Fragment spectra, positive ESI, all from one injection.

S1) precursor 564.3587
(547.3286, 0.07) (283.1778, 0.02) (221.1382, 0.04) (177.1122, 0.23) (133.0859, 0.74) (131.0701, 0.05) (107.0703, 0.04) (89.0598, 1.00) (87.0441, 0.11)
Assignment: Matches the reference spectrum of dodecaethylene glycol. Formula C24H50O13, ion [M+NH4]+, structure OCCOCCOCCOCCOCCOCCOCCOCCOCCOCCOCCOCCO. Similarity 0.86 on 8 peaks. Observed at 269 s.
Peak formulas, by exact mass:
221.1382 C10H21O5+ (*CCOCCOCCOCCOCCO)
177.1122 C8H17O4+ (*CCOCCOCCOCCO)
133.0859 C6H13O3+ (*CCOCCOCCO)
131.0701 C6H11O3+
89.0598 C4H9O2+ (*CCOCCO)
87.0441 C4H7O2+

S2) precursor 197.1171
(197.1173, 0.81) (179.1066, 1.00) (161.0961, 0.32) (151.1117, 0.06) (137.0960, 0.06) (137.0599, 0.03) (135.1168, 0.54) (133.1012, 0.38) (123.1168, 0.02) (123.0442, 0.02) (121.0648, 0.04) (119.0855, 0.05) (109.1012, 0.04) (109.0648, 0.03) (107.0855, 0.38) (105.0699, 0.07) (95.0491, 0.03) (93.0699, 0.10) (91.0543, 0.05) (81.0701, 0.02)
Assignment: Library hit: Loliolide; C11H16O3; [M+H]+; O=C1C=C2C(C)(C)CC(O)CC2(C)O1. Observed at 274 s.
Peak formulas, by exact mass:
197.1173 precursor
179.1066 C11H15O2+
161.0961 C11H13O+
151.1117 C10H15O+
137.0960 C9H13O+
137.0599 C8H9O2+
135.1168 C10H15+
133.1012 C10H13+
123.1168 C9H15+
123.0442 C7H7O2+
121.0648 C8H9O+
119.0855 C9H11+
109.1012 C8H13+
109.0648 C7H9O+
107.0855 C8H11+
105.0699 C8H9+
95.0491 C6H7O+
93.0699 C7H9+
91.0543 C7H7+
81.0701 C6H9+

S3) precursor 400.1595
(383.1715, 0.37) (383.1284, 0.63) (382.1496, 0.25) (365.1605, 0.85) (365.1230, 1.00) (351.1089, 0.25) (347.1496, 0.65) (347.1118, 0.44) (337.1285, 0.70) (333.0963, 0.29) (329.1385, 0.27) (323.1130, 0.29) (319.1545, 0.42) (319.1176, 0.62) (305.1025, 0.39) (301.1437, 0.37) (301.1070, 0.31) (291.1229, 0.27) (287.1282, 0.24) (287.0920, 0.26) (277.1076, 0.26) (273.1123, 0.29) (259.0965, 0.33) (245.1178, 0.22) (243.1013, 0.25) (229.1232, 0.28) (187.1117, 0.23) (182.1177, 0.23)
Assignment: Composition C18H26NO9+; not identified further. Confidence 1.00. Observed at 275 s.
Peak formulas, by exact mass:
382.1496 C18H24NO8+
365.1230 C18H21O8+
347.1118 C18H19O7+
337.1285 C17H21O7+
333.0963 C17H17O7+
323.1130 C16H19O7+
319.1176 C17H19O6+
305.1025 C16H17O6+
301.1070 C17H17O5+
291.1229 C16H19O5+
287.1282 C17H19O4+
287.0920 C16H15O5+
277.1076 C15H17O5+
273.1123 C16H17O4+
259.0965 C15H15O4+
245.1178 C15H17O3+
243.1013 C15H15O3+
229.1232 C15H17O2+
187.1117 C13H15O+
182.1177 C10H16NO2+

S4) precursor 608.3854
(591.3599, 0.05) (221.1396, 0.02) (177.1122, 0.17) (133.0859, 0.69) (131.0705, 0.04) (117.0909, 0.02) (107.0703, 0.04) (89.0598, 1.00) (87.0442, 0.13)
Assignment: Level 3: C26H54O14 | [M+NH4]+ | HO-PEG13-OH or isomer | OCCOCCOCCOCCOCCOCCOCCOCCOCCOCCOCCOCCOCCO. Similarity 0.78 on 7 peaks. Observed at 278 s.
Peak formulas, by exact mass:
177.1122 C8H17O4+
133.0859 C6H13O3+
117.0909 C6H13O2+
89.0598 C4H9O2+
87.0442 C4H7O2+

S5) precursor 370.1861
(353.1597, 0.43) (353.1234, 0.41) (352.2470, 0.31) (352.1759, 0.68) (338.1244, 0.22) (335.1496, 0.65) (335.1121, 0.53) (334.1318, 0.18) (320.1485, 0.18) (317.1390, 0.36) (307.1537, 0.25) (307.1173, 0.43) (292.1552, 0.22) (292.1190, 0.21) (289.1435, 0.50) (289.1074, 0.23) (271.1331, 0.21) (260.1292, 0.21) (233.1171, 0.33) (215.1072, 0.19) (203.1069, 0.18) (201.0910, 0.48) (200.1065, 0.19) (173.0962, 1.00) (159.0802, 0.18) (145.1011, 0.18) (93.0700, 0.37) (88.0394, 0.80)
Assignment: Composition C18H28NO7+; not identified further. Confidence 1.00. Observed at 279 s.
Peak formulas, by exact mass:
353.1597 C18H25O7+
352.1759 C18H26NO6+
335.1496 C18H23O6+
320.1485 C17H22NO5+
317.1390 C18H21O5+
307.1537 C17H23O5+
307.1173 C16H19O6+
292.1552 C16H22NO4+
292.1190 C15H18NO5+
289.1435 C17H21O4+
289.1074 C16H17O5+
271.1331 C17H19O3+
260.1292 C15H18NO3+
233.1171 C14H17O3+
203.1069 C13H15O2+
201.0910 C13H13O2+
200.1065 C13H14NO+
173.0962 C12H13O+
159.0802 C11H11O+
145.1011 C11H13+
93.0700 C7H9+

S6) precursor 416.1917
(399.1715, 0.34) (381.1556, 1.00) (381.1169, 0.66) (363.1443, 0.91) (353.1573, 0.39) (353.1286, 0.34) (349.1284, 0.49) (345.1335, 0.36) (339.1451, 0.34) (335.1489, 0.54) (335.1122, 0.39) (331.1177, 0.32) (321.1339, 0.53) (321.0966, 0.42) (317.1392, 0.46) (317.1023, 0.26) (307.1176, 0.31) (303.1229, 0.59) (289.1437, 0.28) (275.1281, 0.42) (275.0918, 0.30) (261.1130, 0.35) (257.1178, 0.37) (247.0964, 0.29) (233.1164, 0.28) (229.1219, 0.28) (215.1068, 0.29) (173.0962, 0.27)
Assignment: Ion C19H30NO9+, likely [M+NH4]+ of C19H26O9; structure open. Confidence 0.97. Observed at 293 s.
Peak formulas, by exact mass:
381.1556 C19H25O8+
363.1443 C19H23O7+
349.1284 C18H21O7+
345.1335 C19H21O6+
335.1489 C18H23O6+
335.1122 C17H19O7+
331.1177 C18H19O6+
321.1339 C17H21O6+
321.0966 C16H17O7+
317.1392 C18H21O5+
317.1023 C17H17O6+
307.1176 C16H19O6+
303.1229 C17H19O5+
289.1437 C17H21O4+
275.1281 C16H19O4+
257.1178 C16H17O3+
233.1164 C14H17O3+
215.1068 C14H15O2+
173.0962 C12H13O+

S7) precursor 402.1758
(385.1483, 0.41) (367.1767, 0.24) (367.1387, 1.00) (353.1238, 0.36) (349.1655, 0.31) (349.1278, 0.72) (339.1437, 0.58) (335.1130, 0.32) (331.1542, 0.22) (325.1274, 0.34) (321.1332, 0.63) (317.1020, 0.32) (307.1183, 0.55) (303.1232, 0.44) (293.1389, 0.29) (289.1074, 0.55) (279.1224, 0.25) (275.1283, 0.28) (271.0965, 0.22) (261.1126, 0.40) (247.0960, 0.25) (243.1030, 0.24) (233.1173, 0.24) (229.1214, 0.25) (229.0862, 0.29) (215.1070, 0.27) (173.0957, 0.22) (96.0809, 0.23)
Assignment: Composition C18H28NO9+; not identified further. Confidence 1.00. Observed at 294 s.
Peak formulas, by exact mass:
367.1387 C18H23O8+
353.1238 C17H21O8+
349.1278 C18H21O7+
339.1437 C17H23O7+
335.1130 C17H19O7+
325.1274 C16H21O7+
321.1332 C17H21O6+
317.1020 C17H17O6+
307.1183 C16H19O6+
303.1232 C17H19O5+
293.1389 C16H21O5+
289.1074 C16H17O5+
279.1224 C15H19O5+
275.1283 C16H19O4+
271.0965 C16H15O4+
261.1126 C15H17O4+
233.1173 C14H17O3+
229.1214 C15H17O2+
215.1070 C14H15O2+
173.0957 C12H13O+

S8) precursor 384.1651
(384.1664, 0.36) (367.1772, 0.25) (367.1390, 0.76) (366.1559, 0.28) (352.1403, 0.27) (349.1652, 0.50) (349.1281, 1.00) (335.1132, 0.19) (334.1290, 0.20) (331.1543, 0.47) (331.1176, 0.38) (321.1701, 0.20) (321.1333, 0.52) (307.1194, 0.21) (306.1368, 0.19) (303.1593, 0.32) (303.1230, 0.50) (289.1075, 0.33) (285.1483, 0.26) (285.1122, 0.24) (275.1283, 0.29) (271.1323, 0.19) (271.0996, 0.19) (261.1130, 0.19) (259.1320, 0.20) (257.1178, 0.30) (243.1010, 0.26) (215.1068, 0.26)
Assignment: Composition C18H26NO8+; not identified further. Confidence 1.00. Observed at 298 s.
Peak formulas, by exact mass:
384.1664 precursor
367.1390 C18H23O8+
366.1559 C18H24NO7+
349.1281 C18H21O7+
335.1132 C17H19O7+
334.1290 C17H20NO6+
331.1176 C18H19O6+
321.1333 C17H21O6+
303.1230 C17H19O5+
289.1075 C16H17O5+
285.1122 C17H17O4+
275.1283 C16H19O4+
271.1323 C17H19O3+
261.1130 C15H17O4+
259.1320 C16H19O3+
257.1178 C16H17O3+
243.1010 C15H15O3+
215.1068 C14H15O2+

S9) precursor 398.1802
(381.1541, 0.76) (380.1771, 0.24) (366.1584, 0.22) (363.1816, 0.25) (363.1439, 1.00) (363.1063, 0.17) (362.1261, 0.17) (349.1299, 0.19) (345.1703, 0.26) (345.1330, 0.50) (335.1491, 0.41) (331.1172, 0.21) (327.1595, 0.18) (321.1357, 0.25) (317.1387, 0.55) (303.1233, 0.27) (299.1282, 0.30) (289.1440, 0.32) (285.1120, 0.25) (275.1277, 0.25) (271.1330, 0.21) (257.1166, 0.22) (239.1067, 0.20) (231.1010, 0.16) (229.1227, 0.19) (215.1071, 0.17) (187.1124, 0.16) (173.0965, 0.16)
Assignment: Ion C19H28NO8+, likely [M+NH4]+ of C19H24O8; structure open. Confidence 0.96. Observed at 301 s.
Peak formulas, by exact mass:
381.1541 C19H25O8+
363.1439 C19H23O7+
345.1330 C19H21O6+
335.1491 C18H23O6+
331.1172 C18H19O6+
317.1387 C18H21O5+
303.1233 C17H19O5+
299.1282 C18H19O4+
289.1440 C17H21O4+
285.1120 C17H17O4+
275.1277 C16H19O4+
271.1330 C17H19O3+
257.1166 C16H17O3+
239.1067 C16H15O2+
231.1010 C14H15O3+
229.1227 C15H17O2+
215.1071 C14H15O2+
187.1124 C13H15O+
173.0965 C12H13O+

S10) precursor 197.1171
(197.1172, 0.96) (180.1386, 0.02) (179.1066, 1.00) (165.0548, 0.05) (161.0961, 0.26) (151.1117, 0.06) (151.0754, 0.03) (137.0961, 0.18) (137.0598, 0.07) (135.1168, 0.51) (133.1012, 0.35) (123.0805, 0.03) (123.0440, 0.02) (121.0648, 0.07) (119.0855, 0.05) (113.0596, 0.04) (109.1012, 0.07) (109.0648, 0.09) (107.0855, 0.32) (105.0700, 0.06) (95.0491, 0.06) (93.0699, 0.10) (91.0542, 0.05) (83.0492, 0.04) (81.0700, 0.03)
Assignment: Loliolide, C11H16O3, [M+H]+, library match (level 2). SMILES CC1(C)CC(O)CC2(C)OC(=O)C=C12. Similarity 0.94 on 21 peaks. Observed at 302 s.
Peak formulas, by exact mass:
197.1172 precursor
179.1066 C11H15O2+
161.0961 C11H13O+
151.1117 C10H15O+
151.0754 C9H11O2+
137.0961 C9H13O+
137.0598 C8H9O2+
135.1168 C10H15+
133.1012 C10H13+
123.0805 C8H11O+
123.0440 C7H7O2+
121.0648 C8H9O+
119.0855 C9H11+
113.0596 C6H9O2+
109.1012 C8H13+
109.0648 C7H9O+
107.0855 C8H11+
105.0700 C8H9+
95.0491 C6H7O+
93.0699 C7H9+
91.0542 C7H7+
83.0492 C5H7O+
81.0700 C6H9+

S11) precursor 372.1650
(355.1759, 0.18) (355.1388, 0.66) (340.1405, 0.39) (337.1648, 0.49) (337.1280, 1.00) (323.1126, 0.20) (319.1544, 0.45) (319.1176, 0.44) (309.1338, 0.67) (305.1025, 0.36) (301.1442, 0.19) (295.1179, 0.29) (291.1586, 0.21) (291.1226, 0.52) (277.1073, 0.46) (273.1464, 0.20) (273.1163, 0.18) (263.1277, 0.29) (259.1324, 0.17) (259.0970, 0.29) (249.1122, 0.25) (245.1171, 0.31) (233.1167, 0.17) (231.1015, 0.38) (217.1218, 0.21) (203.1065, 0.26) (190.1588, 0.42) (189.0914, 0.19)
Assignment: Composition C17H26NO8+; not identified further. Confidence 1.00. Observed at 310 s.
Peak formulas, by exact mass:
355.1388 C17H23O8+
337.1280 C17H21O7+
323.1126 C16H19O7+
319.1176 C17H19O6+
309.1338 C16H21O6+
305.1025 C16H17O6+
295.1179 C15H19O6+
291.1226 C16H19O5+
277.1073 C15H17O5+
263.1277 C15H19O4+
259.1324 C16H19O3+
259.0970 C15H15O4+
249.1122 C14H17O4+
245.1171 C15H17O3+
233.1167 C14H17O3+
231.1015 C14H15O3+
217.1218 C14H17O2+
203.1065 C13H15O2+
190.1588 C13H20N+
189.0914 C12H13O2+

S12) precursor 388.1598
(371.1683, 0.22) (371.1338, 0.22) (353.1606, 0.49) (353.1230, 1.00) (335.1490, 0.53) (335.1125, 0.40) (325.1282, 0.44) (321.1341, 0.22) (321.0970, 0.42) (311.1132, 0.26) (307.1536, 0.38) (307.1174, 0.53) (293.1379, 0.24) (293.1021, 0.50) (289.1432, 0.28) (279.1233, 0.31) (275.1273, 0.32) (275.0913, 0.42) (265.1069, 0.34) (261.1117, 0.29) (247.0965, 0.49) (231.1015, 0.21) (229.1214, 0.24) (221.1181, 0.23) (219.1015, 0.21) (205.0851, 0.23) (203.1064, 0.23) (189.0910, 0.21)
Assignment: Ion C17H26NO9+, likely [M+NH4]+ of C17H22O9; structure open. Confidence 0.97. Observed at 311 s.
Peak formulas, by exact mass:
371.1338 C17H23O9+
353.1230 C17H21O8+
335.1125 C17H19O7+
325.1282 C16H21O7+
321.0970 C16H17O7+
311.1132 C15H19O7+
307.1174 C16H19O6+
293.1379 C16H21O5+
293.1021 C15H17O6+
279.1233 C15H19O5+
275.1273 C16H19O4+
275.0913 C15H15O5+
265.1069 C14H17O5+
261.1117 C15H17O4+
247.0965 C14H15O4+
231.1015 C14H15O3+
229.1214 C15H17O2+
221.1181 C13H17O3+
219.1015 C13H15O3+
205.0851 C12H13O3+
203.1064 C13H15O2+
189.0910 C12H13O2+

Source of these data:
Source given for the study: environmental samples
Mass spectrometer: Q Exactive
Method: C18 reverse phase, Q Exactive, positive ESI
Extract: solid phase extraction (PPL), methanol
Material: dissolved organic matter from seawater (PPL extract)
Study: Lab ETNP 2017 and 2018
